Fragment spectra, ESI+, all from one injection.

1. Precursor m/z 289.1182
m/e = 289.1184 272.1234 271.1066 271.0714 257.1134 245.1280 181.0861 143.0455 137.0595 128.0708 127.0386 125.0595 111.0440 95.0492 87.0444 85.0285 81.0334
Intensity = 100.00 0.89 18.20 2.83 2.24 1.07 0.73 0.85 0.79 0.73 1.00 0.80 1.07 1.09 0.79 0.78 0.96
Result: Composition C15H17N2O4+; not identified further. RT = 102 s.
Peak assignments: m/z 81.0334 C5H5O+; m/z 85.0285 C4H5O2+; m/z 87.0444 C4H7O2+; m/z 95.0492 C6H7O+; m/z 111.0440 C6H7O2+; m/z 125.0595 C7H9O2+; m/z 127.0386 C6H7O3+; m/z 128.0708 C6H10NO2+; m/z 137.0595 C8H9O2+; m/z 143.0455 C5H7N2O3+; m/z 181.0861 C10H13O3+; m/z 245.1280 C14H17N2O2+ (CO2 lost); m/z 271.1066 C15H15N2O3+ (H2O lost); m/z 289.1184 C15H17N2O4+ (precursor)

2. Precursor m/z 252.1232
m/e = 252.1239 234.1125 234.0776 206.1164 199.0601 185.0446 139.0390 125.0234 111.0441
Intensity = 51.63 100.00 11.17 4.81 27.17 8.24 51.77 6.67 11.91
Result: C13H18NO4+; most likely C13H17NO4 as [M+H]+. No structure assigned. RT = 101 s.
Peak assignments: m/z 111.0441 C6H7O2+; m/z 125.0234 C6H5O3+; m/z 139.0390 C7H7O3+; m/z 234.1125 C13H16NO3+ (H2O lost); m/z 252.1239 C13H18NO4+ (precursor)

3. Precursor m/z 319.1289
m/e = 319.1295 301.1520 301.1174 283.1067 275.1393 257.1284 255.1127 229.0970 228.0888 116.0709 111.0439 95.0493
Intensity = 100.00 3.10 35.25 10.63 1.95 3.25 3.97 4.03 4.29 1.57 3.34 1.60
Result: C16H19N2O5+; most likely C16H18N2O5 as [M+H]+. No structure assigned. RT = 102 s.
Ranked candidates for C16H18N2O5 [M+H]+: C=CC1=C(C)C(=O)NC1(O)C=C1NC(=O)C(CCC(=O)O)=C1C 5%; C=CC1=C(C)C(O)(C=C2NC(=O)C(CCC(=O)O)=C2C)NC1=O 5%; something else 90%
Peak assignments: m/z 95.0493 C6H7O+; m/z 111.0439 C6H7O2+; m/z 116.0709 C5H10NO2+; m/z 228.0888 C13H12N2O2+•; m/z 229.0970 C13H13N2O2+ (C3H6O3 lost); m/z 255.1127 C15H15N2O2+ (CH2O2 + H2O lost); m/z 257.1284 C15H17N2O2+ (CH2O3 lost); m/z 275.1393 C15H19N2O3+ (CO2 lost); m/z 283.1067 C16H15N2O3+ (2 H2O lost); m/z 301.1174 C16H17N2O4+ (H2O lost); m/z 319.1295 C16H19N2O5+ (precursor)

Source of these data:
Source given for the study: environmental samples
Acquired on: Q Exactive
Preparation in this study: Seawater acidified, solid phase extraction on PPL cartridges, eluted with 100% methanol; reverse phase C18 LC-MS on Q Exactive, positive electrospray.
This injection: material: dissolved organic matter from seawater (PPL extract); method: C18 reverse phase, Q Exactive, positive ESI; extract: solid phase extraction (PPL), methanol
Project: Lab ETNP 2017 and 2018
Repository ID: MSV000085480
